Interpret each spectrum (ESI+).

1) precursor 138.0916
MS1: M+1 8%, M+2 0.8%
56.0038:6 56.9358:5 93.0703:7[C7H9+ loss of CH3NO] 96.0815:12[C6H10N+ loss of C2H2O] 110.0967:7[C7H12N+ loss of CO] 138.0915:999[precursor]
What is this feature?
The ion is C8H12NO+. Observed at 62 s. CE 30.
Chance of each structure for C8H11NO [M+H]+: 1,3,3a,4,5,6-hexahydroindol-2-one, O=C1CC2CCCC=C2N1 0.12 | 1,2,3,4,6,7-hexahydroindol-5-one, O=C1CCC2=C(CCN2)C1 0.09 | 1,2,3,3a,5,6-hexahydroindol-4-one, O=C1CCC=C2NCCC12 0.04 | 6-prop-2-enyl-3,4-dihydro-1H-pyridin-2-one, C=CCC1=CCCC(=O)N1 0.04 | 4-pent-3-ynylazetidin-2-one, CC#CCCC1CC(=O)N1 0.03 | other 0.68

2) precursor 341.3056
57.0709:943[C4H9+] 109.1018:999[C8H13+] 191.8818:829 219.1788:895
What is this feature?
The ion is C21H41O3+. Observed at 71 s. CE 30.

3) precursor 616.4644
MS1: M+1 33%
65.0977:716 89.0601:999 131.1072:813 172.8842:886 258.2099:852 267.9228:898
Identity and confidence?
No confident match or formula. Observed at 64 s. CE 30.

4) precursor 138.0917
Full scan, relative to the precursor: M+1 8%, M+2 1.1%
81.8958:7 92.1040:8 95.0864:8[C7H11+ loss of HNCO] 96.0812:11[C6H10N+ loss of C2H2O] 120.0816:10[C8H10N+ loss of H2O] 138.0916:999[precursor]
What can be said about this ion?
The ion is C8H12NO+. Observed at 53 s. CE 30.
Chance of each structure for C8H11NO [M+H]+: 2-Acetyl-1-ethylpyrrole, CCn1cccc1C(C)=O 0.35 | 3,7-dimethyl-1,3-dihydroazepin-2-one, CC1=CC=CC(C)C(=O)N1 0.06 | 1-azabicyclo[5.2.0]non-3-en-9-one, O=C1CC2CCC=CCN12 0.03 | other 0.56

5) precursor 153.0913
59.0612:287 61.9730:149 67.0240:134 92.1025:268 93.0707:962[C7H9+ loss of C2H4O2] 95.0498:372[C6H7O+ loss of C3H6O] 107.0858:379[C8H11+ loss of CH2O2] 111.0809:999[C7H11O+ loss of C2H2O] 124.0997:208 125.0962:217[C8H13O+ loss of CO] 135.0806:307[C9H11O+ loss of H2O] 147.0954:155 153.0909:729[precursor]
Best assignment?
The ion is C9H13O2+. Observed at 59 s. CE 30.

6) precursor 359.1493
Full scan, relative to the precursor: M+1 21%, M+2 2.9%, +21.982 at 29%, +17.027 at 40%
69.0345:48[C4H5O+] 81.0343:41[C5H5O+] 91.0549:999[C7H7+] 105.0340:72[C7H5O+] 147.0654:21
Which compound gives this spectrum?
Likely formula C20H22O6 ([M+H]+, ion C20H23O6+). Observed at 38 s. CE 30.
Chance of each structure for C20H22O6 [M+H]+: OCC(O)C1OC(c2ccccc2)OC2COC(c3ccccc3)OC21 0.30 | OC1COC(c2ccccc2)OC2COC(c3ccccc3)OC2C1O 0.04 | OCC1OC(c2ccccc2)OC2C(CO)OC(c3ccccc3)OC12 0.03 | OCC1OC(c2ccccc2)OC1C1OC(c2ccccc2)OC1CO 0.03 | OCC1OC(c2ccccc2)OC(C2COC(c3ccccc3)O2)C1O 0.03 | other 0.57

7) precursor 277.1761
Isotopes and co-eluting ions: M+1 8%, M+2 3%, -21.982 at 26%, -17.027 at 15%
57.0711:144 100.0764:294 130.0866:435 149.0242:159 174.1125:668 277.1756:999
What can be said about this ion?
Unassigned. Observed at 55 s. CE 30.

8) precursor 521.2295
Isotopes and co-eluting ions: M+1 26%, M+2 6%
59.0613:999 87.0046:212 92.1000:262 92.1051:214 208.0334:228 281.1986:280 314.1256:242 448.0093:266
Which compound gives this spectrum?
Unassigned. Observed at 46 s. CE 30.

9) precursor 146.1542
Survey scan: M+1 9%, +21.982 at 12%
57.9747:18 58.0661:205[C3H8N+ loss of C5H12O] 62.0610:30[C2H8NO+ loss of C6H12] 63.9330:18 72.0816:61[C4H10N+ loss of C4H10O] 86.0971:468[C5H12N+ loss of C3H8O] 90.0920:33[C4H12NO+ loss of C4H8] 92.0997:44 92.1053:48 100.1126:268[C6H14N+ loss of C2H6O] 104.1076:380[C5H14NO+ loss of C3H6] 104.9929:57 110.0975:29 114.1280:21[C7H16N+ loss of CH4O] 128.1073:60 128.1438:118[C8H18N+ loss of H2O] 129.9996:21 146.1541:999[precursor]
Identity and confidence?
Likely formula C8H19NO ([M+H]+, ion C8H20NO+). Observed at 39 s. CE 30.
Chance of each structure for C8H19NO [M+H]+: N-ethyl-N-propylpropan-1-amine oxide, CCC[N+]([O-])(CC)CCC 0.31 | CCCC[N+](C)([O-])CCC (in silico) 0.06 | other 0.63

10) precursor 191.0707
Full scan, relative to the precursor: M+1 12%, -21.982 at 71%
121.0289:28 135.0807:27 149.0235:999[C8H5O3+ loss of C3H6]
Annotation?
The ion is C11H11O3+. Observed at 74 s. CE 30.
Chance of each structure for C11H12O4 [M+H-H2O]+: 2-propoxycarbonylbenzoic acid, CCCOC(=O)c1ccccc1C(=O)O 0.40 | other 0.60

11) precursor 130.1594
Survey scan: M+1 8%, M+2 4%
50.0215:10 55.0316:11 57.0708:22[C4H9+ loss of C4H11N] 60.0817:12 74.0973:61[C4H12N+ loss of C4H8] 84.0450:39 84.0816:78 86.0973:14 88.0766:21 88.1128:473[C5H14N+ loss of C3H6] 112.1130:13 130.1593:999[precursor]
What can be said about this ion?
The ion is C8H20N+. Class: Organonitrogen compounds. Observed at 55 s. CE 30.

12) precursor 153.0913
59.0613:258 79.0548:283[C6H7+ loss of C3H6O2] 92.1052:174 93.0705:628[C7H9+ loss of C2H4O2] 107.0862:391[C8H11+ loss of CH2O2] 110.0951:196 111.0810:999[C7H11O+ loss of C2H2O] 135.0808:412[C9H11O+ loss of H2O] 153.0913:668[precursor]
Annotation?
The ion is C9H13O2+. Observed at 47 s. CE 30.

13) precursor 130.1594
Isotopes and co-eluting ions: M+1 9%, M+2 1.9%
57.0707:16 60.9757:11 72.0817:12 74.0972:46[C4H12N+ loss of C4H8] 84.0452:29 84.0814:46 86.0974:11 88.0763:24 88.1128:429[C5H14N+ loss of C3H6] 110.8750:13 112.1128:13 130.1592:999[precursor]
What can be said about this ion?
The ion is C8H20N+. Class: Organonitrogen compounds. Observed at 66 s. CE 30.

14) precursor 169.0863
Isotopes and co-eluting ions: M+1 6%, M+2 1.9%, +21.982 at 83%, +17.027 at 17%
81.0706:506[C6H9+ loss of C3H4O3] 92.1012:163 99.0809:173[C6H11O+ loss of C3H2O2] 109.0651:999[C7H9O+ loss of C2H4O2] 111.0452:211[C6H7O2+ loss of C3H6O] 119.1246:137 123.0805:858[C8H11O+ loss of CH2O2] 123.1174:187 127.0758:161[C7H11O2+ loss of C2H2O] 127.0948:147
What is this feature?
Likely formula C9H12O3 ([M+H]+, ion C9H13O3+). Observed at 41 s. CE 30.
Chance of each structure for C9H12O3 [M+H]+: 3-methyl-2-(3-oxobutyl)-2H-furan-5-one, CC(=O)CCC1OC(=O)C=C1C 0.40 | 3,5-dimethyl-5-(2-oxopropyl)furan-2-one, CC(=O)CC1(C)C=C(C)C(=O)O1 0.10 | CC(=O)CCC1=C(C)COC1=O (in silico) 0.05 | other 0.45

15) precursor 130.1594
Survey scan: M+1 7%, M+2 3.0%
56.9986:17 57.0709:16 60.0451:12 63.9472:13 69.0440:13 70.0661:20 72.0813:15 74.0972:45[C4H12N+ loss of C4H8] 84.0452:56 84.0815:97 86.0971:17[C5H12N+ loss of C3H8] 88.0764:16 88.1128:424[C5H14N+ loss of C3H6] 112.0762:15 130.1593:999[precursor]
What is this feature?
The ion is C8H20N+. Class: Organonitrogen compounds. Observed at 46 s. CE 30.

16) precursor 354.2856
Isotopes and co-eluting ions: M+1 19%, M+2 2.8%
59.0502:229[C3H7O+] 87.0446:126[C4H7O2+] 92.1027:165 103.0760:999[C5H11O2+] 163.1331:156[C8H19O3+] 265.8202:124
Identity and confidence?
Likely formula C17H36O6 ([M+NH4]+, ion C17H40NO6+). Class: Organooxygen compounds. Observed at 47 s. CE 30.
Chance of each structure for C17H36O6 [M+NH4]+: CCCCOCCOCCOCOCCOCCOCCCC 0.32 | other 0.68

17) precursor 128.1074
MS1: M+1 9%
55.0552:14 58.0297:14 68.0503:25[C4H6N+ loss of C3H8O] 69.0707:18 71.0736:17 79.0550:22[C6H7+ loss of CH7NO] 82.0659:18 86.0970:26[C5H12N+ loss of C2H2O] 93.0707:16 95.0736:44 97.0654:373[C6H9O+ loss of CH5N] 99.0808:12 108.0813:10 110.0969:491[C7H12N+ loss of H2O] 128.1073:999[precursor]
What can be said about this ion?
Likely formula C7H13NO ([M+H]+, ion C7H14NO+). Observed at 70 s. CE 30.
Chance of each structure for C7H13NO [M+H]+: 5-methyliminohexan-2-one, CN=C(C)CCC(C)=O 0.21 | other 0.79

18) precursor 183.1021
57.0708:185[C4H9+] 92.1025:131 95.0861:401[C7H11+ loss of C3H4O3] 98.9851:215 109.1017:197[C8H13+ loss of C2H2O3] 123.0808:999[C8H11O+ loss of C2H4O2] 127.0156:170 137.0968:312[C9H13O+ loss of CH2O2] 142.0353:185 160.0448:280
What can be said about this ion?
The ion is C10H15O3+. Observed at 73 s. CE 30.

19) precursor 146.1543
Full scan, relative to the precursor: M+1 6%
58.0661:181[C3H8N+ loss of C5H12O] 60.0818:16 62.0607:40[C2H8NO+ loss of C6H12] 86.0972:486[C5H12N+ loss of C3H8O] 100.1126:280[C6H14N+ loss of C2H6O] 104.1076:414[C5H14NO+ loss of C3H6] 110.0971:23 112.1119:18 114.1281:26[C7H16N+ loss of CH4O] 128.1073:57 128.1434:84[C8H18N+ loss of H2O] 146.1541:999[precursor]
What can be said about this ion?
Likely formula C8H19NO ([M+H]+, ion C8H20NO+). Observed at 57 s. CE 30.
Chance of each structure for C8H19NO [M+H]+: N-ethyl-N-propylpropan-1-amine oxide, CCC[N+]([O-])(CC)CCC 0.31 | CCCC[N+](C)([O-])CCC (in silico) 0.06 | other 0.63

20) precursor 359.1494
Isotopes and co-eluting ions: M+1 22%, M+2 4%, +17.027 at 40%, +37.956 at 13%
57.0709:23 69.0345:44[C4H5O+] 81.0342:37 91.0549:999[C7H7+] 92.1017:24 105.0338:71[C7H5O+] 111.0445:27 129.0549:20
Identity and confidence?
Likely formula C20H22O6 ([M+H]+, ion C20H23O6+). Observed at 47 s. CE 30.
Chance of each structure for C20H22O6 [M+H]+: OCC(O)C1OC(c2ccccc2)OC2COC(c3ccccc3)OC21 0.30 | OC1COC(c2ccccc2)OC2COC(c3ccccc3)OC2C1O 0.04 | OCC1OC(c2ccccc2)OC2C(CO)OC(c3ccccc3)OC12 0.03 | OCC1OC(c2ccccc2)OC1C1OC(c2ccccc2)OC1CO 0.03 | OCC1OC(c2ccccc2)OC(C2COC(c3ccccc3)O2)C1O 0.03 | other 0.57

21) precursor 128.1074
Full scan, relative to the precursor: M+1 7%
58.0297:15 68.0504:16 69.0707:30[C5H9+ loss of C2H5NO] 70.0660:16 71.0738:17 79.0550:18 82.0658:18 86.0972:23[C5H12N+ loss of C2H2O] 93.0706:19 95.0737:47 97.0654:403[C6H9O+ loss of CH5N] 99.0811:13 108.0813:11 110.0969:487[C7H12N+ loss of H2O] 128.1073:999[precursor]
Which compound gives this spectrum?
Likely formula C7H13NO ([M+H]+, ion C7H14NO+). Observed at 43 s. CE 30.
Chance of each structure for C7H13NO [M+H]+: 5-methyliminohexan-2-one, CN=C(C)CCC(C)=O 0.21 | other 0.79

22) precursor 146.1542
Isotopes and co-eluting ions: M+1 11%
55.9323:14 58.0661:190[C3H8N+ loss of C5H12O] 60.0821:16 62.0608:50[C2H8NO+ loss of C6H12] 86.0971:513[C5H12N+ loss of C3H8O] 99.0297:19 100.1126:304[C6H14N+ loss of C2H6O] 104.1075:480[C5H14NO+ loss of C3H6] 114.1280:31[C7H16N+ loss of CH4O] 128.1072:47 128.1434:69[C8H18N+ loss of H2O] 129.1515:21 146.1541:999[precursor]
Best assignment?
The ion is C8H20NO+. Observed at 66 s. CE 30.

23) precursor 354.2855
59.0500:179[C3H7O+] 87.0450:152[C4H7O2+] 103.0759:999[C5H11O2+] 131.0544:121 199.8032:115 343.6620:132
What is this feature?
Likely formula C17H36O6 ([M+NH4]+, ion C17H40NO6+). Observed at 74 s. CE 30.
Chance of each structure for C17H36O6 [M+NH4]+: CCCCOCCOCCOCOCCOCCOCCCC 0.32 | other 0.68

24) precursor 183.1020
71.0865:172[C5H11+] 74.0260:156 95.0862:540[C7H11+ loss of C3H4O3] 98.0972:161 98.9849:294 123.0804:999[C8H11O+ loss of C2H4O2] 127.0153:177 137.0961:381[C9H13O+ loss of CH2O2] 142.0351:269 151.9945:181
Best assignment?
The ion is C10H15O3+. Observed at 63 s. CE 30.

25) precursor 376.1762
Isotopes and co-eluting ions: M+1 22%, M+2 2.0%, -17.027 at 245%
69.0343:263[C4H5O+] 81.0343:124[C5H5O+] 91.0548:999[C7H7+] 107.0500:113[C7H7O+] 111.0441:107[C6H7O2+] 129.0546:178[C6H9O3+] 147.0655:299[C6H11O4+] 293.6911:89 293.7313:107 327.8465:104
Which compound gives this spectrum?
Likely formula C20H22O6 ([M+NH4]+, ion C20H26NO6+). Observed at 45 s. CE 30.
Chance of each structure for C20H22O6 [M+NH4]+: OCC(O)C1OC(c2ccccc2)OC2COC(c3ccccc3)OC21 0.15 | OCC1OC(c2ccccc2)OC2C(CO)OC(c3ccccc3)OC12 0.09 | OCC1OC(c2ccccc2)OCC(O)C2OC(c3ccccc3)OC12 0.06 | OC1COC(c2ccccc2)OCC2OC(c3ccccc3)OC2C1O 0.05 | OC1COC(c2ccccc2)OC(C2COC(c3ccccc3)O2)C1O 0.05 | other 0.60

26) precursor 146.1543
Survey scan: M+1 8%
58.0661:221[C3H8N+ loss of C5H12O] 62.0608:33[C2H8NO+ loss of C6H12] 72.0814:47[C4H10N+ loss of C4H10O] 86.0972:536[C5H12N+ loss of C3H8O] 86.8825:22 87.9110:22 90.0920:28[C4H12NO+ loss of C4H8] 100.1127:313[C6H14N+ loss of C2H6O] 101.0341:21 104.1075:435[C5H14NO+ loss of C3H6] 104.9933:23 128.1070:43 128.1437:92[C8H18N+ loss of H2O] 146.1541:999[precursor]
What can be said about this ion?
Likely formula C8H19NO ([M+H]+, ion C8H20NO+). Class: Organonitrogen compounds. Observed at 48 s. CE 30.
Chance of each structure for C8H19NO [M+H]+: N-ethyl-N-propylpropan-1-amine oxide, CCC[N+]([O-])(CC)CCC 0.31 | CCCC[N+](C)([O-])CCC (in silico) 0.06 | other 0.63

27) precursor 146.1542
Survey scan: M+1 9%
55.9514:11 58.0661:219[C3H8N+ loss of C5H12O] 62.0609:38[C2H8NO+ loss of C6H12] 72.0815:28[C4H10N+ loss of C4H10O] 86.0971:512[C5H12N+ loss of C3H8O] 90.0925:15 100.1127:298[C6H14N+ loss of C2H6O] 104.1075:466[C5H14NO+ loss of C3H6] 114.1283:23[C7H16N+ loss of CH4O] 115.8887:13 128.1075:35 128.1435:67[C8H18N+ loss of H2O] 129.1513:30 146.1540:999[precursor]
Annotation?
Likely formula C8H19NO ([M+H]+, ion C8H20NO+). Class: Organonitrogen compounds. Observed at 75 s. CE 30.
Chance of each structure for C8H19NO [M+H]+: N-ethyl-N-propylpropan-1-amine oxide, CCC[N+]([O-])(CC)CCC 0.31 | CCCC[N+](C)([O-])CCC (in silico) 0.06 | other 0.63

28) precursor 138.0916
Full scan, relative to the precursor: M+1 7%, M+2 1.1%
93.0707:5[C7H9+ loss of CH3NO] 96.0814:7[C6H10N+ loss of C2H2O] 96.0888:5 110.0969:10[C7H12N+ loss of CO] 138.0914:999[precursor]
Identity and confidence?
The ion is C8H12NO+. Observed at 71 s. CE 30.
Chance of each structure for C8H11NO [M+H]+: N-(2-bicyclo[2.2.1]hept-1-enyl)formamide, O=CNC1=C2CCC(C2)C1 0.07 | N-[(3E,5Z)-hepta-1,3,5-trien-3-yl]formamide, C=CC(=CC=CC)NC=O 0.04 | 2,3,4,4a,5,7-hexahydrocyclopenta[b]pyridin-6-one, O=C1CC2=NCCCC2C1 0.04 | other 0.85

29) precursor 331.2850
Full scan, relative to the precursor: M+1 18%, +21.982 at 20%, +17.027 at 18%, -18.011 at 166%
57.0708:999[C4H9+] 65.9149:423 71.0865:640[C5H11+] 84.1147:405 194.7728:549
Annotation?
The ion is C19H39O4+. Observed at 48 s. CE 30.

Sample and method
Sample origin: Homo sapiens
Acquired on: Thermo Q Exactive Orbitrap
Strain: A375
Method: positive ion mode, C18 reversed phase
Extract: methanol
Material: melanoma cells
Run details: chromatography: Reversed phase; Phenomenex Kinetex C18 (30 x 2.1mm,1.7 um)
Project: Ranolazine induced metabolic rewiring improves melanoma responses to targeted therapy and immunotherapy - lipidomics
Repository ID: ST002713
